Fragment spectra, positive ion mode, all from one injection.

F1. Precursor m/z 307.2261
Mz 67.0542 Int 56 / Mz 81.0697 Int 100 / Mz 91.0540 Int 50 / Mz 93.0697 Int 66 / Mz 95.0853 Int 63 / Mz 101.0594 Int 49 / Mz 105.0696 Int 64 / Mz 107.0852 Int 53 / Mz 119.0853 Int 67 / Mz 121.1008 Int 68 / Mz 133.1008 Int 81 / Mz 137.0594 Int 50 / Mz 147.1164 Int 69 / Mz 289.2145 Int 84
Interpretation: The ion is C19H31O3+. Confidence 1.00. tR 5.7 min.
Peak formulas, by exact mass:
- 67.0542 = C5H7+
- 81.0697 = C6H9+
- 91.0540 = C7H7+
- 93.0697 = C7H9+
- 95.0853 = C7H11+
- 101.0594 = C5H9O2+
- 105.0696 = C8H9+
- 107.0852 = C8H11+
- 119.0853 = C9H11+
- 133.1008 = C10H13+
- 137.0594 = C8H9O2+
- 147.1164 = C11H15+
- 289.2145 = C19H29O2+ loss of H2O

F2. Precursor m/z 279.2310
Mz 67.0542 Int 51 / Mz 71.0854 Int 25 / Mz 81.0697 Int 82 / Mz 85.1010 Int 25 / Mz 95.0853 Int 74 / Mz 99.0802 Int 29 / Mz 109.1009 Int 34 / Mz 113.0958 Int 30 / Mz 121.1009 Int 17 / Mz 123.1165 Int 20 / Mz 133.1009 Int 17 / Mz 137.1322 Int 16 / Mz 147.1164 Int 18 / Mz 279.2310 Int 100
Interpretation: The ion is C18H31O2+. Confidence 1.00. tR 5.8 min.
Peak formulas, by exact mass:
- 67.0542 = C5H7+
- 71.0854 = C5H11+
- 81.0697 = C6H9+
- 85.1010 = C6H13+
- 95.0853 = C7H11+
- 99.0802 = C6H11O+
- 109.1009 = C8H13+
- 113.0958 = C7H13O+
- 123.1165 = C9H15+
- 133.1009 = C10H13+
- 137.1322 = C10H17+
- 147.1164 = C11H15+
- 279.2310 = C18H31O2+ (precursor)

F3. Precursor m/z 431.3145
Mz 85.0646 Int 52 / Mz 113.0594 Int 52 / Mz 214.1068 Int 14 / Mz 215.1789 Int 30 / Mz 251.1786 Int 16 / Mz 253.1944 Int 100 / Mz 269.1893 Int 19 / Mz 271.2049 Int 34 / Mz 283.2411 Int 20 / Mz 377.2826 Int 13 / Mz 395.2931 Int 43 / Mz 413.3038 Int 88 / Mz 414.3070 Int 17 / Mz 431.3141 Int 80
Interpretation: Best ion formula, uncertain: C27H43O4+. Confidence 0.81. tR 5.7 min.
Peak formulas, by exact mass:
- 85.0646 = C5H9O+
- 113.0594 = C6H9O2+
- 215.1789 = C16H23+
- 253.1944 = C19H25+
- 269.1893 = C19H25O+
- 271.2049 = C19H27O+
- 283.2411 = C21H31+
- 377.2826 = C27H37O+ loss of 3 H2O
- 395.2931 = C27H39O2+ loss of 2 H2O
- 413.3038 = C27H41O3+ loss of H2O
- 431.3141 = C27H43O4+ (precursor)

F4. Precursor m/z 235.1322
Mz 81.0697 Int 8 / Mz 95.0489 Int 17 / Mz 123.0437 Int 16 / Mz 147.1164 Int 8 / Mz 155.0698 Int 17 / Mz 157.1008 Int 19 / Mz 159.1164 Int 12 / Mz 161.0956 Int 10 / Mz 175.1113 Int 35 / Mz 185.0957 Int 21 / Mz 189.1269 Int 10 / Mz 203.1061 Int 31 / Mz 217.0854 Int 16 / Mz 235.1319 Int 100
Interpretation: The ion is C14H19O3+. Confidence 1.00. tR 5.8 min.
Peak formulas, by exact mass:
- 81.0697 = C6H9+
- 95.0489 = C6H7O+
- 123.0437 = C7H7O2+
- 147.1164 = C11H15+ loss of C3H4O3
- 155.0698 = C8H11O3+ loss of C6H8
- 157.1008 = C12H13+ loss of C2H6O3
- 159.1164 = C12H15+ loss of C2H4O3
- 161.0956 = C11H13O+ loss of C3H6O2
- 175.1113 = C12H15O+ loss of C2H4O2
- 185.0957 = C13H13O+ loss of CH6O2
- 189.1269 = C13H17O+ loss of CH2O2
- 203.1061 = C13H15O2+ loss of CH4O
- 235.1319 = C14H19O3+ (precursor)

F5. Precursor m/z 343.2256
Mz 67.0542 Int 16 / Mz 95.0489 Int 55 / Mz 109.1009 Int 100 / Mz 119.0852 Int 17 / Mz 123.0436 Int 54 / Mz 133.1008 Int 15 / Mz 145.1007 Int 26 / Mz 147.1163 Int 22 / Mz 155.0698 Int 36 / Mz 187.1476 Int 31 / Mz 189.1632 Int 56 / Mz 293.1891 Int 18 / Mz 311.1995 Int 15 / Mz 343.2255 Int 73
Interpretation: The ion is C22H31O3+. Class: Prenol lipids. Confidence 1.00. tR 5.8 min.
Peak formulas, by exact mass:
- 67.0542 = C5H7+
- 95.0489 = C6H7O+
- 109.1009 = C8H13+
- 119.0852 = C9H11+
- 123.0436 = C7H7O2+
- 133.1008 = C10H13+
- 145.1007 = C11H13+
- 147.1163 = C11H15+
- 155.0698 = C8H11O3+
- 187.1476 = C14H19+
- 189.1632 = C14H21+
- 293.1891 = C21H25O+ loss of CH6O2
- 311.1995 = C21H27O2+ loss of CH4O
- 343.2255 = C22H31O3+ (precursor)

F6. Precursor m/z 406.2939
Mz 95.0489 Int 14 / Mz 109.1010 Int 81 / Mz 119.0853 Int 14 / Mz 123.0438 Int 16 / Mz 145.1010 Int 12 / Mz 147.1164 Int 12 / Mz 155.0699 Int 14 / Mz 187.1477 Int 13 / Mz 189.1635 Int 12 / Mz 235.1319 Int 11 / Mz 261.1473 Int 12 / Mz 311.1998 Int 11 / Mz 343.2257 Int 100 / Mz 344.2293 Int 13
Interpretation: The ion is C24H40NO4+. Confidence 0.99. tR 5.8 min.
Peak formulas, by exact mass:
- 95.0489 = C6H7O+
- 109.1010 = C8H13+
- 119.0853 = C9H11+
- 123.0438 = C7H7O2+
- 145.1010 = C11H13+
- 147.1164 = C11H15+
- 155.0699 = C8H11O3+
- 187.1477 = C14H19+
- 189.1635 = C14H21+
- 235.1319 = C14H19O3+
- 261.1473 = C16H21O3+
- 311.1998 = C21H27O2+ loss of C3H13NO2
- 343.2257 = C22H31O3+ loss of C2H9NO

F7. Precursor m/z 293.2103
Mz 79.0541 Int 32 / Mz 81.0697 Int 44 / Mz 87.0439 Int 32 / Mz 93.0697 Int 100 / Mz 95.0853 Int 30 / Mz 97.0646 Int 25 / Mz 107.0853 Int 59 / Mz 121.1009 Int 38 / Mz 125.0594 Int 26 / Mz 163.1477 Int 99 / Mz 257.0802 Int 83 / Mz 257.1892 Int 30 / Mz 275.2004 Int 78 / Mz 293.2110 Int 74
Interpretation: The ion is C18H29O3+. Confidence 1.00. tR 5.8 min.
Peak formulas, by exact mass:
- 79.0541 = C6H7+
- 81.0697 = C6H9+
- 87.0439 = C4H7O2+
- 93.0697 = C7H9+
- 95.0853 = C7H11+
- 97.0646 = C6H9O+
- 107.0853 = C8H11+
- 125.0594 = C7H9O2+
- 163.1477 = C12H19+
- 257.1892 = C18H25O+ loss of 2 H2O
- 275.2004 = C18H27O2+ loss of H2O
- 293.2110 = C18H29O3+ (precursor)

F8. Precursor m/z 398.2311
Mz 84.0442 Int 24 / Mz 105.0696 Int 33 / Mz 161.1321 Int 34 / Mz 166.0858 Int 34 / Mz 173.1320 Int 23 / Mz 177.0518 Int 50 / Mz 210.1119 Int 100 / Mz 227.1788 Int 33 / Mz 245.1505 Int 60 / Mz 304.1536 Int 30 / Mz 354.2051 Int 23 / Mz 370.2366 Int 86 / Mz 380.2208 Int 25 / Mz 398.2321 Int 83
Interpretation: Ion C24H32NO4+, likely [M+H]+ of C24H31NO4; structure open. Confidence 0.94. tR 5.7 min.
Candidates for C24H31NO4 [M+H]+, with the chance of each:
- Altercrasin E, CC=CC1C=C2C=CC3CC(C)CCC3C2(C)C(=O)C12C(=O)NC(C(C)O)C2=O: 0.10
- CC=CC=CC1C=CC2CC(C)C=CC2C1(C)C(O)=C1C(=O)NC(C(C)O)C1=O (in silico): 0.10
- other: 0.80
Peak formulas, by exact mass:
- 84.0442 = C4H6NO+
- 105.0696 = C8H9+
- 161.1321 = C12H17+
- 166.0858 = C9H12NO2+
- 173.1320 = C13H17+
- 210.1119 = C11H16NO3+
- 227.1788 = C17H23+
- 304.1536 = C17H22NO4+ loss of C7H10
- 354.2051 = C22H28NO3+ loss of C2H4O
- 370.2366 = C23H32NO3+ loss of CO
- 380.2208 = C24H30NO3+ loss of H2O
- 398.2321 = C24H32NO4+ (precursor)

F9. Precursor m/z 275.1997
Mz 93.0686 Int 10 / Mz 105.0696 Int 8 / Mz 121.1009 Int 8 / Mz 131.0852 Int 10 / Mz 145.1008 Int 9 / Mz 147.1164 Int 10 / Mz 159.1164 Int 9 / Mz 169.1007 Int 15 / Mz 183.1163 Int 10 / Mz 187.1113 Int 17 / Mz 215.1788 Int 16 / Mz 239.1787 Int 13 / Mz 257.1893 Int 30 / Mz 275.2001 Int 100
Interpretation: The ion is C18H27O2+. Confidence 1.00. Co-elutes with F7, which gives this ion as a fragment: possibly formed in the source. tR 5.8 min.
Peak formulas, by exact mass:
- 105.0696 = C8H9+
- 131.0852 = C10H11+
- 145.1008 = C11H13+
- 147.1164 = C11H15+
- 159.1164 = C12H15+
- 187.1113 = C13H15O+ loss of C5H12O
- 215.1788 = C16H23+ loss of C2H4O2
- 239.1787 = C18H23+ loss of 2 H2O
- 257.1893 = C18H25O+ loss of H2O
- 275.2001 = C18H27O2+ (precursor)

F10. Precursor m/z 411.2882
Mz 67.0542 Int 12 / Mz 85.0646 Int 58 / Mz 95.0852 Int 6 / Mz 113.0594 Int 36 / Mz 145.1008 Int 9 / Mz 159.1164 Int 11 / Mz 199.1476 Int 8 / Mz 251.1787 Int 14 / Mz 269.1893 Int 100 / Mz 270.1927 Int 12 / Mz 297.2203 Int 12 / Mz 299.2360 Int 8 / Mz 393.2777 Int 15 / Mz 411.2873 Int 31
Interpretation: The ion is C27H39O3+. Class: Steroids and steroid derivatives. Confidence 1.00. tR 5.7 min.
Peak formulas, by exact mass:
- 67.0542 = C5H7+
- 85.0646 = C5H9O+
- 95.0852 = C7H11+
- 113.0594 = C6H9O2+
- 145.1008 = C11H13+
- 159.1164 = C12H15+
- 199.1476 = C15H19+
- 251.1787 = C19H23+
- 269.1893 = C19H25O+
- 297.2203 = C21H29O+
- 299.2360 = C21H31O+
- 393.2777 = C27H37O2+ loss of H2O
- 411.2873 = C27H39O3+ (precursor)

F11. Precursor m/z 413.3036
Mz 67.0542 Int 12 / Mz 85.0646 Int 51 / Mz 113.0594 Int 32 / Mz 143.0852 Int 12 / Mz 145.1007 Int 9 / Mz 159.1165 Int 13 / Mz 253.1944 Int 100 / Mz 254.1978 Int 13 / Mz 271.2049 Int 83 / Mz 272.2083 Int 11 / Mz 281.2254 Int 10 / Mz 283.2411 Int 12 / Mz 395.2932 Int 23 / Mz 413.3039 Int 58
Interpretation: The ion is C27H41O3+. Class: Steroids and steroid derivatives. Confidence 0.99. tR 5.7 min.
Peak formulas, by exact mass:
- 67.0542 = C5H7+
- 85.0646 = C5H9O+
- 113.0594 = C6H9O2+
- 143.0852 = C11H11+
- 145.1007 = C11H13+
- 159.1165 = C12H15+
- 253.1944 = C19H25+
- 271.2049 = C19H27O+
- 281.2254 = C21H29+
- 283.2411 = C21H31+
- 395.2932 = C27H39O2+ loss of H2O
- 413.3039 = C27H41O3+ (precursor)

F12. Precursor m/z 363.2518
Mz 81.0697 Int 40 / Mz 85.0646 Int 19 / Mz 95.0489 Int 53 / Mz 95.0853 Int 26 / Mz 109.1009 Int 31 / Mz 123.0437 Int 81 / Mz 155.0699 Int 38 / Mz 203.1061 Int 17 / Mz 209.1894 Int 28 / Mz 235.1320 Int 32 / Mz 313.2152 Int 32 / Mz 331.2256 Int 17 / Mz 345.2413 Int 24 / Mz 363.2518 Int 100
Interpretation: The ion is C22H35O4+. Confidence 1.00. tR 5.8 min.
Peak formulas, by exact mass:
- 81.0697 = C6H9+
- 85.0646 = C5H9O+
- 95.0489 = C6H7O+
- 95.0853 = C7H11+
- 109.1009 = C8H13+
- 123.0437 = C7H7O2+
- 155.0699 = C8H11O3+
- 203.1061 = C13H15O2+
- 209.1894 = C14H25O+
- 235.1320 = C14H19O3+
- 313.2152 = C21H29O2+ loss of CH6O2
- 331.2256 = C21H31O3+ loss of CH4O
- 345.2413 = C22H33O3+ loss of H2O
- 363.2518 = C22H35O4+ (precursor)

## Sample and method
Source: Alternaria
Acquired on: Q Exactive
Extract: ethyl acetate
Material: fungal culture extract
Time: 3 weeks
Method: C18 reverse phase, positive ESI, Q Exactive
Study: Chemical and Genetic Fungal Diversity
Accession: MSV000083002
